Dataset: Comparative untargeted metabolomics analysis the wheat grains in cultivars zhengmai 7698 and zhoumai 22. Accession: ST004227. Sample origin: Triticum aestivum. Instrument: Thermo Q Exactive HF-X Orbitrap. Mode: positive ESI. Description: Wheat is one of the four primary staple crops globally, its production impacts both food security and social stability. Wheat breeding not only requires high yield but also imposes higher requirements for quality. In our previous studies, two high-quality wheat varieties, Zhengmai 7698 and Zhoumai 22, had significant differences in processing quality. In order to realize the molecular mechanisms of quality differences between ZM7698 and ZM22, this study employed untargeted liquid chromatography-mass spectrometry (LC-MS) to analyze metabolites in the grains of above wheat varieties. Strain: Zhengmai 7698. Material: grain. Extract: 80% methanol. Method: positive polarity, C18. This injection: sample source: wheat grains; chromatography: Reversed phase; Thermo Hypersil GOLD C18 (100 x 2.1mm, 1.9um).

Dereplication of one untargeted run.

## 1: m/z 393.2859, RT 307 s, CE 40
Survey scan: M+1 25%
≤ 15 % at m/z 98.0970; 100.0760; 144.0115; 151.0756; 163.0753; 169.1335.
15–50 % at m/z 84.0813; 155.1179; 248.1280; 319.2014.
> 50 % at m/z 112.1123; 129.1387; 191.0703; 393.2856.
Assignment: C21H37N4O3+; most likely C21H36N4O3 as [M+H]+. No structure assigned. (p = 0.93).
Candidates for C21H36N4O3 [M+H]+, with the chance of each: COc1ccc(C=CC(=O)NCCCNCCCCNCCCN)cc1OC (in silico): 15% | other: 85%
Assigned peaks: 84.0813 C5H10N+ | 98.0970 C6H12N+ | 100.0760 C5H10NO+ | 112.1123 C7H14N+ | 129.1387 C7H17N2+ | 151.0756 C9H11O2+ | 155.1179 C8H15N2O+ | 163.0753 C10H11O2+ | 169.1335 C9H17N2O+ | 191.0703 C11H11O3+ | 248.1280 C14H18NO3+ | 319.2014 C18H27N2O3+ | 393.2856 C21H37N4O3+ (precursor)

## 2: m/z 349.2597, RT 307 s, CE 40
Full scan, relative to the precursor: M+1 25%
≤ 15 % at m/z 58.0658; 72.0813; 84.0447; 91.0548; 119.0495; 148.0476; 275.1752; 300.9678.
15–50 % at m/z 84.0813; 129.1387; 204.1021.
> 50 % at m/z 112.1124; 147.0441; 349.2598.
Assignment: C19H33N4O2+; most likely C19H32N4O2 as [M+H]+. No structure assigned. (p = 0.98).
Candidates for C19H32N4O2 [M+H]+, with the chance of each: NCCCNCCCCNCCCNC(=O)C=Cc1ccc(O)cc1 (in silico): 19% | NCCCNCCCCNCCCNC(=O)C=Cc1cccc(O)c1: 13% | other: 68%
Assigned peaks: 58.0658 C3H8N+ | 72.0813 C4H10N+ | 84.0813 C5H10N+ | 112.1124 C7H14N+ | 119.0495 C8H7O+ | 129.1387 C7H17N2+ | 147.0441 C9H7O2+ | 204.1021 C12H14NO2+ | 275.1752 C16H23N2O2+ | 349.2598 C19H33N4O2+ (precursor)

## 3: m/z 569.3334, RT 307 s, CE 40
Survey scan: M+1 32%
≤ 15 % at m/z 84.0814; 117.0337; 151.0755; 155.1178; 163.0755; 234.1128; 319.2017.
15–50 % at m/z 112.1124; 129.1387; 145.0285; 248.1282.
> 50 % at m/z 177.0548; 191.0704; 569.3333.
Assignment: C31H45N4O6+; most likely C31H44N4O6 as [M+H]+. No structure assigned. Likely class: Cinnamic acids and derivatives. (p = 0.93).
Candidates for C31H44N4O6 [M+H]+, with the chance of each: COc1cc(C=CC(=O)N(CCCN)CCCCNCCCNC(=O)C=Cc2ccc(OC)c(OC)c2)ccc1O (in silico): 6% | COc1cc(C=CC(=O)N(CCCN)CCCCN(CCCN)C(=O)C=Cc2ccc(OC)c(OC)c2)ccc1O (in silico): 5% | other: 89%
Assigned peaks: 84.0814 C5H10N+ | 112.1124 C7H14N+ | 117.0337 C8H5O+ | 129.1387 C7H17N2+ | 145.0285 C9H5O2+ | 151.0755 C9H11O2+ | 155.1178 C8H15N2O+ | 163.0755 C10H11O2+ | 177.0548 C10H9O3+ | 191.0704 C11H11O3+ | 234.1128 C13H16NO3+ | 248.1282 C14H18NO3+ | 319.2017 C18H27N2O3+ | 569.3333 C31H45N4O6+ (precursor)

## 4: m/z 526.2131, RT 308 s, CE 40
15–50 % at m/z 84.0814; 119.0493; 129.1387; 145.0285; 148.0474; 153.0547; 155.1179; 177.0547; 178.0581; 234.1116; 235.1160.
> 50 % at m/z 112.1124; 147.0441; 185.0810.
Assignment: Ion formula C21H36NO14+; adduct and structure open. (p = 0.99).
Assigned peaks: 119.0493 C8H7O+ | 145.0285 C9H5O2+ | 147.0441 C9H7O2+ | 153.0547 C8H9O3+ | 177.0547 C10H9O3+ | 185.0810 C9H13O4+

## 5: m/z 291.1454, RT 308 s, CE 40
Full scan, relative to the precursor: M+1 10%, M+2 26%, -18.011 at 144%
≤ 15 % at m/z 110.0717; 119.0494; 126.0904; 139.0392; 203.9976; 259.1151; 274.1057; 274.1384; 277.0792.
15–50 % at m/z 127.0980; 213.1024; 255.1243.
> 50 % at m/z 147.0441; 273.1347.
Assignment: Ion formula probably C14H19N4O3+. (p = 0.74).
Assigned peaks: 110.0717 C5H8N3+ | 119.0494 C8H7O+ | 127.0980 C5H11N4+ | 139.0392 C7H7O3+ | 147.0441 C9H7O2+ | 213.1024 C13H13N2O+ | 255.1243 C14H15N4O+ | 273.1347 C14H17N4O2+

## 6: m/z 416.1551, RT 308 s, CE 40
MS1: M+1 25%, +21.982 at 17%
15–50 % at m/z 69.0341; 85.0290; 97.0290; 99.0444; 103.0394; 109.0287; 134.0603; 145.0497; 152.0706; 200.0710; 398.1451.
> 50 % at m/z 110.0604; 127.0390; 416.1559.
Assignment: C18H26NO10+; most likely C18H25NO10 as [M+H]+. No structure assigned. Likely class: Saccharolipids. (p = 0.98).
Candidates for C18H25NO10 [M+H]+, with the chance of each: CC(O)(CC(=O)O)CC(=O)OCC1OC(Oc2ccc(N)cc2)C(O)C(O)C1O (in silico): 10% | other: 90%
Assigned peaks: 69.0341 C4H5O+ | 85.0290 C4H5O2+ | 97.0290 C5H5O2+ | 99.0444 C5H7O2+ | 103.0394 C4H7O3+ | 109.0287 C6H5O2+ | 110.0604 C6H8NO+ | 127.0390 C6H7O3+ | 134.0603 C8H8NO+ | 145.0497 C6H9O4+ | 152.0706 C8H10NO2+ | 200.0710 C12H10NO2+ | 398.1451 C18H24NO9+ | 416.1559 C18H26NO10+ (precursor)

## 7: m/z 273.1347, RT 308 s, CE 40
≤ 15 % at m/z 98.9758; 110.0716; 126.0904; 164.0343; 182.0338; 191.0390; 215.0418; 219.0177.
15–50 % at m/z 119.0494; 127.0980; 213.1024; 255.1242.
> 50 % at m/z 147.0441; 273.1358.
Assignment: C14H17N4O2+; most likely C14H16N4O2 as [M+H]+. No structure assigned. Likely class: Cinnamic acids and derivatives. (p = 0.94).
Assigned peaks: 110.0716 C5H8N3+ | 119.0494 C8H7O+ | 127.0980 C5H11N4+ | 147.0441 C9H7O2+ | 213.1024 C13H13N2O+ | 255.1242 C14H15N4O+ | 273.1358 C14H17N4O2+ (precursor)

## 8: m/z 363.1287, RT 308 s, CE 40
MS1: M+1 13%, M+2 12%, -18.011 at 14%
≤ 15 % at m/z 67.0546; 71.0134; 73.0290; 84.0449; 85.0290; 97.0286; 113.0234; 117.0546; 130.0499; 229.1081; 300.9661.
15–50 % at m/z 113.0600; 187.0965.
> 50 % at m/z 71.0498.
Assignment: Ion formula probably C15H23O10+. (p = 0.65).
Assigned peaks: 67.0546 C5H7+ | 71.0134 C3H3O2+ | 71.0498 C4H7O+ | 73.0290 C3H5O2+ | 85.0290 C4H5O2+ | 97.0286 C5H5O2+ | 113.0234 C5H5O3+ | 113.0600 C6H9O2+ | 117.0546 C5H9O3+ | 187.0965 C9H15O4+ | 229.1081 C11H17O5+

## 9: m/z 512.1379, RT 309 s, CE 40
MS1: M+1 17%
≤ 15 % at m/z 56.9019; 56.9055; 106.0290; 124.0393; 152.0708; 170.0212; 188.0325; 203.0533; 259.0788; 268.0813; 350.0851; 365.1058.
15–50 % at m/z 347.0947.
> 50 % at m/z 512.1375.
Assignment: C20H27NNaO13+; most likely C20H27NO13 as [M+Na]+. No structure assigned. (p = 0.99).
Assigned peaks: 106.0290 C6H4NO+ | 124.0393 C6H6NO2+ | 152.0708 C8H10NO2+ | 170.0212 C8H5NNaO2+ | 188.0325 C8H7NNaO3+ | 203.0533 C6H12NaO6+ | 259.0788 C9H16NaO7+ | 268.0813 C12H14NO6+ | 347.0947 C12H20NaO10+ | 350.0851 C14H17NNaO8+ | 365.1058 C12H22NaO11+ | 512.1375 C20H27NNaO13+ (precursor)

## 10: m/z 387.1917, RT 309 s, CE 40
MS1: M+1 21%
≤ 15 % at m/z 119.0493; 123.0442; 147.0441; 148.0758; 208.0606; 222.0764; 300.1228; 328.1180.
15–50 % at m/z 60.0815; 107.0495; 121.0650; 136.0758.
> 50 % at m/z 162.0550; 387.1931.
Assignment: C21H27N2O5+; most likely C21H27N2O5 as [M]+. No structure assigned. Likely class: Carboxylic acids and derivatives. (p = 0.90).
Candidates for C21H27N2O5 [M]+, with the chance of each: C[N+](C)(C)C(Cc1ccc(O)cc1)C(=O)NC(Cc1ccc(O)cc1)C(=O)O (in silico): 22% | other: 78%
Assigned peaks: 60.0815 C3H10N+ | 107.0495 C7H7O+ | 119.0493 C8H7O+ | 121.0650 C8H9O+ | 123.0442 C7H7O2+ | 136.0758 C8H10NO+ | 147.0441 C9H7O2+ | 148.0758 C9H10NO+ | 162.0550 C9H8NO2+ | 208.0606 C10H10NO4+ | 222.0764 C11H12NO4+ | 300.1228 C17H18NO4+ | 328.1180 C18H18NO5+ | 387.1931 C21H27N2O5+ (precursor)

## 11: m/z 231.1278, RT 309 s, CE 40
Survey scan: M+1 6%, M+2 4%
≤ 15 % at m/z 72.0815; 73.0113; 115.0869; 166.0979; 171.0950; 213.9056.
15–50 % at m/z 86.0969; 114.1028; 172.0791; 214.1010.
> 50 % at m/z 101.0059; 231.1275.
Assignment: C9H19N4OS+; most likely C9H18N4OS as [M+H]+. No structure assigned. Likely class: Carboxylic acids and derivatives. (p = 0.99).
Candidates for C9H18N4OS [M+H]+, with the chance of each: CSC=CC(=O)NCCCCNC(=N)N (in silico): 16% | CSC=CC(=O)NC(=N)NCCCCN (in silico): 4% | other: 80%
Assigned peaks: 72.0815 C4H10N+ | 73.0113 C3H5S+ | 86.0969 C5H12N+ | 101.0059 C4H5OS+ | 114.1028 C5H12N3+ | 115.0869 C5H11N2O+ | 171.0950 C8H15N2S+ | 172.0791 C8H14NOS+ | 214.1010 C9H16N3OS+ | 231.1275 C9H19N4OS+ (precursor)

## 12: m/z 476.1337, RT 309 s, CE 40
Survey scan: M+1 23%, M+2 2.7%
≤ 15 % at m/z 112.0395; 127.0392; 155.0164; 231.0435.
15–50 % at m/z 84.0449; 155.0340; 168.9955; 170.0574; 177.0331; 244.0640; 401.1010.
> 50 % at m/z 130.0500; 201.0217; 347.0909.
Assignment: C18H26N3O10S+; most likely C18H25N3O10S as [M+H]+. No structure assigned. Likely class: Carboxylic acids and derivatives. (p = 0.97).
Assigned peaks: 84.0449 C4H6NO+ | 112.0395 C5H6NO2+ | 127.0392 C6H7O3+ | 130.0500 C5H8NO3+ | 155.0164 C7H7O2S+ | 155.0340 C7H7O4+ | 168.9955 C7H5O3S+ | 170.0574 C6H8N3O3+ | 201.0217 C8H9O4S+ | 231.0435 C8H11N2O4S+ | 244.0640 C10H14NO4S+ | 347.0909 C13H19N2O7S+ | 401.1010 C16H21N2O8S+

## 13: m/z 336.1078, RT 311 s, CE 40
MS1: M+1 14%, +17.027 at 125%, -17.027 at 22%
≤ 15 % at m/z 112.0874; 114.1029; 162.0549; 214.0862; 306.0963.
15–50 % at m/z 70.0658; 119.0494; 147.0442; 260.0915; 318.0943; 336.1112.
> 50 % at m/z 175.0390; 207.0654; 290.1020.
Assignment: Ion formula C16H18NO7+; adduct and structure open. (p = 0.99).
Assigned peaks: 70.0658 C4H8N+ | 119.0494 C8H7O+ | 147.0442 C9H7O2+ | 162.0549 C9H8NO2+ | 175.0390 C10H7O3+ | 207.0654 C11H11O4+ | 214.0862 C13H12NO2+ | 260.0915 C14H14NO4+ | 290.1020 C15H16NO5+ | 336.1112 C16H18NO7+ (precursor)

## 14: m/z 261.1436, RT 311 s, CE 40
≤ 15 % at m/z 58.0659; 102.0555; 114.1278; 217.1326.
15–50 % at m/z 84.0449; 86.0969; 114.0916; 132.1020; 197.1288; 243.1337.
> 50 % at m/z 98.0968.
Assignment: C11H21N2O5+; most likely C11H20N2O5 as [M+H]+. No structure assigned. Likely class: Carboxylic acids and derivatives. (p = 0.95).
Candidates for C11H20N2O5 [M+H]+, with the chance of each: CC(=O)NCCCCNC(CCC(=O)O)C(=O)O: 6% | Glu-Leu, CC(C)CC(NC(=O)C(N)CCC(=O)O)C(=O)O: 4% | other: 90%
Assigned peaks: 58.0659 C3H8N+ | 84.0449 C4H6NO+ | 86.0969 C5H12N+ | 98.0968 C6H12N+ | 102.0555 C4H8NO2+ | 114.0916 C6H12NO+ | 114.1278 C7H16N+ | 132.1020 C6H14NO2+ | 197.1288 C10H17N2O2+ | 243.1337 C11H19N2O4+

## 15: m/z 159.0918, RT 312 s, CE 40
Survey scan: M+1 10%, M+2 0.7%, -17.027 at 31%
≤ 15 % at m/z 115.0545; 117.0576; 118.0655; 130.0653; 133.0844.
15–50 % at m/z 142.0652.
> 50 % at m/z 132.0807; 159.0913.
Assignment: Ion formula C10H11N2+; adduct and structure open. (p = 1.00).
Assigned peaks: 115.0545 C9H7+ | 117.0576 C8H7N+• | 118.0655 C8H8N+ | 130.0653 C9H8N+ | 132.0807 C9H10N+ | 142.0652 C10H8N+ | 159.0913 C10H11N2+ (precursor)

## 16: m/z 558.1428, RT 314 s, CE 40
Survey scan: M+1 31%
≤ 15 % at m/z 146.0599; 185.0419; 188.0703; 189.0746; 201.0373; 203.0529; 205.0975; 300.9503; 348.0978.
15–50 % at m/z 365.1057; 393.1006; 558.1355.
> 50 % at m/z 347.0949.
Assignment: C21H29NNaO15+; most likely C21H29NO15 as [M+Na]+. No structure assigned. (p = 0.94).
Candidates for C21H29NO15 [M+Na]+, with the chance of each: COc1ccc2c(c1)OC(OC1OC(COC3OC(CO)C(O)C(O)C3O)C(O)C(O)C1O)C(=O)N2O (in silico): 7% | COc1ccc2c(c1)OC(OC1OC(CO)C(OC3OC(CO)C(O)C(O)C3O)C(O)C1O)C(=O)N2O (in silico): 5% | other: 88%
Assigned peaks: 146.0599 C9H8NO+ | 188.0703 C11H10NO2+ | 203.0529 C6H12NaO6+ | 347.0949 C12H20NaO10+ | 365.1057 C12H22NaO11+ | 393.1006 C13H22NaO12+

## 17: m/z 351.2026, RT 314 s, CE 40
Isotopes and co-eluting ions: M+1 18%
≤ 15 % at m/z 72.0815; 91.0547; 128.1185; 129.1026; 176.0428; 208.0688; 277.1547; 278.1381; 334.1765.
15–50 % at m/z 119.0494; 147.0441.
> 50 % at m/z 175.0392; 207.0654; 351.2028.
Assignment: C17H27N4O4+; most likely C17H26N4O4 as [M+H]+. No structure assigned. Likely class: Cinnamic acids and derivatives. (p = 0.84).
Candidates for C17H26N4O4 [M+H]+, with the chance of each: CNC(=N)NCCCCNC(=O)C=Cc1cc(OC)c(O)c(OC)c1 (in silico): 11% | other: 89%
Assigned peaks: 72.0815 C4H10N+ | 91.0547 C7H7+ | 119.0494 C8H7O+ | 128.1185 C6H14N3+ | 147.0441 C9H7O2+ | 175.0392 C10H7O3+ | 207.0654 C11H11O4+ | 277.1547 C15H21N2O3+ | 334.1765 C17H24N3O4+ | 351.2028 C17H27N4O4+ (precursor)

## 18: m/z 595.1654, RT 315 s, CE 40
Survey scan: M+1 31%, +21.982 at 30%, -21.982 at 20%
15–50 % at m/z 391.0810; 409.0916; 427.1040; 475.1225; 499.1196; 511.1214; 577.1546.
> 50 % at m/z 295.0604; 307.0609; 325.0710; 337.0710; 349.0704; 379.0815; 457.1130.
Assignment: Ion formula C27H31O15+; adduct and structure open. Likely class: Flavonoids. (p = 1.00).
Assigned peaks: 295.0604 C17H11O5+ | 307.0609 C18H11O5+ | 325.0710 C18H13O6+ | 337.0710 C19H13O6+ | 427.1040 C22H19O9+ | 457.1130 C23H21O10+ | 577.1546 C27H29O14+

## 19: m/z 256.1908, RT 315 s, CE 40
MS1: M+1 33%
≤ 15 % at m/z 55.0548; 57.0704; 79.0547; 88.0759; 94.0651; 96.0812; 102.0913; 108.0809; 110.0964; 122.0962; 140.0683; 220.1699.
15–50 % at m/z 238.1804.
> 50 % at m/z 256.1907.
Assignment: Ion formula C14H26NO3+; adduct and structure open. (p = 1.00).
Assigned peaks: 55.0548 C4H7+ | 57.0704 C4H9+ | 79.0547 C6H7+ | 88.0759 C4H10NO+ | 94.0651 C6H8N+ | 96.0812 C6H10N+ | 102.0913 C5H12NO+ | 108.0809 C7H10N+ | 110.0964 C7H12N+ | 122.0962 C8H12N+ | 220.1699 C14H22NO+ | 238.1804 C14H24NO2+ | 256.1907 C14H26NO3+ (precursor)

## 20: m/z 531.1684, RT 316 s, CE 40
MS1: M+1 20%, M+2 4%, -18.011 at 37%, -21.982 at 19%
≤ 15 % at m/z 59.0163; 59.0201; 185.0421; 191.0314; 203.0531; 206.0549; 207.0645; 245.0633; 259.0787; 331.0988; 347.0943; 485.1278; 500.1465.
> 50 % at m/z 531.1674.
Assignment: C21H32NaO14+; most likely C21H32O14 as [M+Na]+. No structure assigned. (p = 1.00).
Assigned peaks: 185.0421 C6H10NaO5+ | 191.0314 C8H8NaO4+ | 203.0531 C6H12NaO6+ | 206.0549 C9H11NaO4+• | 245.0633 C8H14NaO7+ | 259.0787 C9H16NaO7+ | 485.1278 C19H26NaO13+ | 531.1674 C21H32NaO14+ (precursor)

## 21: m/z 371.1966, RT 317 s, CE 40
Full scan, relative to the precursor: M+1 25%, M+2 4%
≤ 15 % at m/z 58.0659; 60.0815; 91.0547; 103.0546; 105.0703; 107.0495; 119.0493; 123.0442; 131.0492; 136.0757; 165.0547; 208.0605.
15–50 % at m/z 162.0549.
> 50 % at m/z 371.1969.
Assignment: Ion formula C21H27N2O4+; adduct and structure open. (p = 0.99).
Assigned peaks: 58.0659 C3H8N+ | 60.0815 C3H10N+ | 91.0547 C7H7+ | 103.0546 C8H7+ | 105.0703 C8H9+ | 107.0495 C7H7O+ | 119.0493 C8H7O+ | 123.0442 C7H7O2+ | 131.0492 C9H7O+ | 136.0757 C8H10NO+ | 162.0549 C9H8NO2+ | 165.0547 C9H9O3+ | 208.0605 C10H10NO4+ | 371.1969 C21H27N2O4+ (precursor)

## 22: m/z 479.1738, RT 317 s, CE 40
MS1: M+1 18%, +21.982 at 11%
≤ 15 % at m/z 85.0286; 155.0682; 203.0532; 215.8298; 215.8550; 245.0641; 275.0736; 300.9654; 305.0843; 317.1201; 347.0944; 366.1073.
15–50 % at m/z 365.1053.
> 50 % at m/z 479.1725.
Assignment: C18H32NaO13+; most likely C18H32O13 as [M+Na]+. No structure assigned. (p = 0.96).
Candidates for C18H32O13 [M+Na]+, with the chance of each: CC(C)CC(OC1OC(COC2OC(CO)C(O)C(O)C2O)C(O)C(O)C1O)C(=O)O (in silico): 9% | CC1OC(OC2C(O)C(CO)OC(O)C2OC2OC(CO)C(O)C(O)C2O)CCC1O: 4% | other: 87%
Assigned peaks: 85.0286 C4H5O2+ | 245.0641 C8H14NaO7+ | 275.0736 C9H16NaO8+ | 305.0843 C10H18NaO9+ | 347.0944 C12H20NaO10+ | 365.1053 C12H22NaO11+ | 479.1725 C18H32NaO13+ (precursor)

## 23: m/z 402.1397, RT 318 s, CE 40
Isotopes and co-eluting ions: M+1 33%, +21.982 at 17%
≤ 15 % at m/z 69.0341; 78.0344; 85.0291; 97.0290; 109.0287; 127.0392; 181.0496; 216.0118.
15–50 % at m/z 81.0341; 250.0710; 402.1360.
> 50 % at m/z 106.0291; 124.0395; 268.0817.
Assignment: Ion formula probably C17H24NO10+. (p = 0.81).
Assigned peaks: 69.0341 C4H5O+ | 78.0344 C5H4N+ | 81.0341 C5H5O+ | 85.0291 C4H5O2+ | 97.0290 C5H5O2+ | 106.0291 C6H4NO+ | 109.0287 C6H5O2+ | 124.0395 C6H6NO2+ | 127.0392 C6H7O3+ | 181.0496 C9H9O4+ | 250.0710 C12H12NO5+ | 268.0817 C12H14NO6+ | 402.1360 C17H24NO10+ (precursor)

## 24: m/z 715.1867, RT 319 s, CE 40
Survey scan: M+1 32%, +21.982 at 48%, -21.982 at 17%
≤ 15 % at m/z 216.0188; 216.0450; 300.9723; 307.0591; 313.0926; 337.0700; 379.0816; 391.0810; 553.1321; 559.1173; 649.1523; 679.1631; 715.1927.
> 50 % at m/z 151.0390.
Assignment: C34H35O17+; most likely C34H34O17 as [M+H]+. No structure assigned. Likely class: Flavonoids. (p = 0.94).
Candidates for C34H34O17 [M+H]+, with the chance of each: COc1cc(C(=O)OC2C(c3c(O)c(C4OCC(O)C(O)C4O)c(O)c4c(=O)cc(-c5ccc(O)cc5)oc34)OC(CO)C(O)C2O)ccc1O (in silico): 7% | COc1cc(C(=O)OC2C(c3c(O)c(C4OC(CO)C(O)C(O)C4O)c(O)c4c(=O)cc(-c5ccc(O)cc5)oc34)OCC(O)C2O)ccc1O (in silico): 3% | other: 90%
Assigned peaks: 151.0390 C8H7O3+ | 313.0926 C14H17O8+ | 379.0816 C21H15O7+ | 715.1927 C34H35O17+ (precursor)

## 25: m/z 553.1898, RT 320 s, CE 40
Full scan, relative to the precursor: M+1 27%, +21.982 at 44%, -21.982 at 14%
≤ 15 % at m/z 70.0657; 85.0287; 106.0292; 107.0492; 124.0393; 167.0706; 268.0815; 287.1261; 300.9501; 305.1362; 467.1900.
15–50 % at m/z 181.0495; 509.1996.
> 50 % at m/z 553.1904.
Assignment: C24H34NaO13+; most likely C24H34O13 as [M+Na]+. No structure assigned. (p = 0.94).
Assigned peaks: 85.0287 C4H5O2+ | 107.0492 C7H7O+ | 167.0706 C9H11O3+ | 181.0495 C9H9O4+ | 287.1261 C15H20NaO4+ | 305.1362 C15H22NaO5+ | 467.1900 C21H32NaO10+ | 509.1996 C23H34NaO11+ | 553.1904 C24H34NaO13+ (precursor)

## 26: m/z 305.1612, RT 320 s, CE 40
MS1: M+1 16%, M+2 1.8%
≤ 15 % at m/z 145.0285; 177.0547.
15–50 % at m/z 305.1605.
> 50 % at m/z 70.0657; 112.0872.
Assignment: Ion formula probably C15H21N4O3+. (p = 0.54).
Candidates for C15H20N4O3 [M+H]+, with the chance of each: COc1cc(C=CC(=O)NC2CCCN2C(=N)N)ccc1O (in silico): 13% | other: 87%
Assigned peaks: 70.0657 C4H8N+ | 112.0872 C5H10N3+ | 145.0285 C9H5O2+ | 177.0547 C10H9O3+ | 305.1605 C15H21N4O3+ (precursor)

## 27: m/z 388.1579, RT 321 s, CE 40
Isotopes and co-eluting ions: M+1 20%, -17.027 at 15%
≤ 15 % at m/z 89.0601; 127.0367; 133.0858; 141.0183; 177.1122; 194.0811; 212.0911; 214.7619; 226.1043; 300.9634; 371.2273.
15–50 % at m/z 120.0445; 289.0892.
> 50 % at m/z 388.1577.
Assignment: Ion formula C15H27NNaO9+; adduct and structure open. This ion alone may not settle the call. (p = 0.94).
Assigned peaks: 89.0601 C4H9O2+ | 120.0445 C7H6NO+ | 127.0367 C4H8NaO3+ | 133.0858 C6H13O3+ | 141.0183 C6H5O4+ | 177.1122 C8H17O4+ | 194.0811 C10H12NO3+ | 289.0892 C10H18NaO8+ | 388.1577 C15H27NNaO9+ (precursor)

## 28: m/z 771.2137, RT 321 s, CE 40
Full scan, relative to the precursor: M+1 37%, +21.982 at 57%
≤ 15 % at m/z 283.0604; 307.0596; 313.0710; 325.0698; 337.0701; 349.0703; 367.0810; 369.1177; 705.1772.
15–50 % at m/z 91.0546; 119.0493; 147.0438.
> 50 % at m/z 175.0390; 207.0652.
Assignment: Ion formula C37H39O18+; adduct and structure open. Likely class: Flavonoids. (p = 0.99).
Assigned peaks: 91.0546 C7H7+ | 119.0493 C8H7O+ | 147.0438 C9H7O2+ | 175.0390 C10H7O3+ | 207.0652 C11H11O4+ | 283.0604 C16H11O5+ | 313.0710 C17H13O6+ | 349.0703 C20H13O6+ | 367.0810 C20H15O7+ | 369.1177 C17H21O9+

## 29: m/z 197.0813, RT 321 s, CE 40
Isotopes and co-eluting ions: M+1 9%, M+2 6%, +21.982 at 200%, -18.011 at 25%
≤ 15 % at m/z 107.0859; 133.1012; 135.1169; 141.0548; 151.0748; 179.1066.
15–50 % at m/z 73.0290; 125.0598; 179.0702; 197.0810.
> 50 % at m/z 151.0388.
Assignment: Ion formula C10H13O4+; adduct and structure open. Likely class: Organooxygen compounds. (p = 1.00).
Assigned peaks: 73.0290 C3H5O2+ | 107.0859 C8H11+ | 125.0598 C7H9O2+ | 151.0388 C8H7O3+ | 179.0702 C10H11O3+ | 197.0810 C10H13O4+ (precursor)

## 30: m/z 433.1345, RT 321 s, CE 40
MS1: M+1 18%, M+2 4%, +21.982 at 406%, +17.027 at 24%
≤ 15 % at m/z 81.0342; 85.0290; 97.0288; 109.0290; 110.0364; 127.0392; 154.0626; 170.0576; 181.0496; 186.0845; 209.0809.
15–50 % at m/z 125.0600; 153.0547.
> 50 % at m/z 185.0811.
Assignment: C18H25O12+; most likely C18H24O12 as [M+H]+. No structure assigned. (p = 0.98).
Assigned peaks: 81.0342 C5H5O+ | 85.0290 C4H5O2+ | 109.0290 C6H5O2+ | 125.0600 C7H9O2+ | 127.0392 C6H7O3+ | 153.0547 C8H9O3+ | 154.0626 C8H10O3+• | 181.0496 C9H9O4+ | 185.0811 C9H13O4+ | 209.0809 C11H13O4+
